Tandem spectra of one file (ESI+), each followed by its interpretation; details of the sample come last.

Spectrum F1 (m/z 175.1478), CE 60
[119.0855, 100.0] [C9H11+ (loss of C4H8)] [175.1480, 70.0] [C13H19+ precursor] [133.1011, 62.3] [C10H13+ (loss of C3H6)] [105.0698, 44.3] [C8H9+ (loss of C5H10)] [91.0542, 41.1] [C7H7+ (loss of C6H12)] [116.9719, 39.9] [98.9594, 36.7] [117.9796, 30.7] [58.9427, 13.8] [117.0698, 13.0] [C9H9+ (loss of C4H10)] [84.9596, 12.2] [69.0698, 12.1] [C5H9+ (loss of C8H10)] [57.9349, 11.7] [131.0854, 11.5] [C10H11+ (loss of C3H8)] [145.1009, 11.0] [C11H13+ (loss of C2H6)] [79.0541, 10.8] [C6H7+ (loss of C7H12)] [81.0698, 10.8] [C6H9+ (loss of C7H10)] [66.9333, 9.1] [147.1167, 8.5] [C11H15+ (loss of C2H4)] [93.0698, 8.5] [C7H9+ (loss of C6H10)] [84.9438, 8.3] [160.9595, 8.0] [128.9334, 7.6] [107.0854, 7.5] [C8H11+ (loss of C5H8)] [95.0856, 7.1] [C7H11+ (loss of C6H8)] [146.9442, 6.8] [65.9256, 6.6] [95.0491, 6.5]
The ion is C13H19+. May be an in-source fragment. Retention time: 7.0 min.

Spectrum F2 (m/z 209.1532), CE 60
[123.0803, 100.0] [C8H11O+ (loss of C5H10O)] [91.0541, 87.3] [C7H7+ (loss of C6H14O2)] [107.0855, 82.7] [C8H11+ (loss of C5H10O2)] [105.0698, 63.5] [C8H9+ (loss of C5H12O2)] [133.1011, 61.0] [C10H13+ (loss of C3H8O2)] [121.1011, 60.7] [C9H13+ (loss of C4H8O2)] [93.0698, 58.6] [C7H9+ (loss of C6H12O2)] [71.0490, 58.3] [C4H7O+ (loss of C9H14O)] [149.0960, 56.6] [C10H13O+ (loss of C3H8O)] [191.1428, 56.2] [C13H19O+ (loss of H2O)] [79.0541, 52.8] [C6H7+ (loss of C7H14O2)] [95.0854, 51.4] [C7H11+ (loss of C6H10O2)] [81.0698, 46.4] [C6H9+ (loss of C7H12O2)] [84.9596, 46.3] [95.0490, 42.5] [C6H7O+ (loss of C7H14O)] [67.0542, 40.3] [C5H7+ (loss of C8H14O2)] [135.0804, 37.5] [C9H11O+ (loss of C4H10O)] [111.0803, 36.7] [C7H11O+ (loss of C6H10O)] [173.1323, 34.4] [C13H17+ (loss of 2 H2O)] [151.1116, 33.0] [C10H15O+ (loss of C3H6O)] [119.0854, 32.2] [C9H11+ (loss of C4H10O2)] [135.1167, 31.0] [C10H15+ (loss of C3H6O2)] [109.0647, 29.3] [C7H9O+ (loss of C6H12O)] [69.0698, 29.2] [C5H9+ (loss of C8H12O2)] [97.0647, 24.3] [C6H9O+ (loss of C7H12O)] [149.1325, 24.1] [C11H17+ (loss of C2H4O2)] [131.0854, 22.8] [C10H11+ (loss of C3H10O2)] [147.1166, 22.6] [C11H15+ (loss of C2H6O2)]
The ion is C13H21O2+. Retention time: 7.0 min.

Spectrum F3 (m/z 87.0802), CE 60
[69.0698, 100.0] [C5H9+ (loss of H2O)] [87.0804, 44.8] [C5H11O+ precursor] [55.0546, 13.1] [C4H7+ (loss of CH4O)] [59.0494, 6.3] [C3H7O+ (loss of C2H4)] [53.0025, 5.6] [57.0701, 4.6] [C4H9+ (loss of CH2O)] [67.0544, 3.5] [79.9836, 2.8]
C5H11O+; most likely C5H10O as [M+H]+. No structure assigned. Retention time: 7.0 min.
Chance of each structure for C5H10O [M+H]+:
  Cyclopentanol, OC1CCCC1, p=0.25
  2-Methyltetrahydrofuran, CC1CCCO1, p=0.05
  Isoprenol, C=C(C)CCO, p=0.04
  Tetrahydropyran, C1CCOCC1, p=0.03
  other, p=0.63

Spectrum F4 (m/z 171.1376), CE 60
[107.0854, 100.0] [C8H11+ (loss of C2H8O2)] [93.0698, 71.7] [C7H9+ (loss of C3H10O2)] [95.0854, 40.6] [C7H11+ (loss of C3H8O2)] [135.1167, 36.8] [C10H15+ (loss of 2 H2O)] [91.0541, 28.9] [C7H7+ (loss of C3H12O2)] [67.0542, 17.6] [C5H7+ (loss of C5H12O2)] [79.0541, 14.1] [C6H7+ (loss of C4H12O2)] [81.0698, 10.7] [C6H9+ (loss of C4H10O2)] [153.1273, 10.6] [C10H17O+ (loss of H2O)] [105.0448, 10.6] [95.0492, 9.5] [88.9525, 9.3] [69.0697, 9.0] [C5H9+ (loss of C5H10O2)] [105.0700, 8.9] [C8H9+ (loss of C2H10O2)] [55.0543, 7.5] [C4H7+ (loss of C6H12O2)] [65.0385, 5.0] [C5H5+ (loss of C5H14O2)] [109.1013, 4.6] [C8H13+ (loss of C2H6O2)] [109.0648, 4.4] [C7H9O+ (loss of C3H10O)] [119.0603, 3.8] [114.9711, 3.7] [77.0387, 3.5] [72.0444, 3.4] [83.0491, 2.9] [143.0022, 2.8] [128.9864, 2.8] [157.0177, 2.7] [83.0855, 2.5] [97.0646, 2.3]
The ion is C10H19O2+. Retention time: 7.0 min.

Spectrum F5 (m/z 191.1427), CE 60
[191.1430, 100.0] [C13H19O+ precursor] [81.0698, 65.9] [C6H9+ (loss of C7H10O)] [123.1167, 62.0] [C9H15+ (loss of C4H4O)] [91.0542, 54.0] [C7H7+ (loss of C6H12O)] [133.1011, 43.9] [C10H13+ (loss of C3H6O)] [107.0854, 40.0] [C8H11+ (loss of C5H8O)] [105.0699, 38.2] [C8H9+ (loss of C5H10O)] [93.0698, 37.4] [C7H9+ (loss of C6H10O)] [79.0541, 33.1] [C6H7+ (loss of C7H12O)] [173.1325, 32.7] [C13H17+ (loss of H2O)] [121.1011, 30.7] [C9H13+ (loss of C4H6O)] [55.9345, 24.4] [69.0699, 24.3] [C5H9+ (loss of C8H10O)] [119.0853, 22.9] [C9H11+ (loss of C4H8O)] [131.0853, 21.5] [C10H11+ (loss of C3H8O)] [135.0803, 17.1] [C9H11O+ (loss of C4H8)] [121.0647, 17.0] [C8H9O+ (loss of C5H10)] [67.0542, 16.8] [C5H7+ (loss of C8H12O)] [149.0963, 16.4] [C10H13O+ (loss of C3H6)] [147.1168, 16.1] [C11H15+ (loss of C2H4O)] [161.0961, 15.7] [C11H13O+ (loss of C2H6)] [145.1012, 14.8] [C11H13+ (loss of C2H6O)] [95.0854, 14.6] [C7H11+ (loss of C6H8O)] [149.1321, 13.1] [C11H17+ (loss of C2H2O)] [135.1168, 12.9] [C10H15+ (loss of C3H4O)] [105.0445, 12.3] [114.9714, 12.0] [143.0852, 11.8] [C11H11+ (loss of C2H8O)]
The ion is C13H19O+. Retention time: 7.1 min.

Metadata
Organism or sample type: Quercus ilex
MS platform: Thermo Q Exactive Orbitrap
Sample: method: positive mode; material: leaf; time: day 12; treatment: control (watered, not inoculated); chromatography: Reversed phase; ACQUITY UPLC BEH C18 (100 x 2.1mm,1.7um)
Title: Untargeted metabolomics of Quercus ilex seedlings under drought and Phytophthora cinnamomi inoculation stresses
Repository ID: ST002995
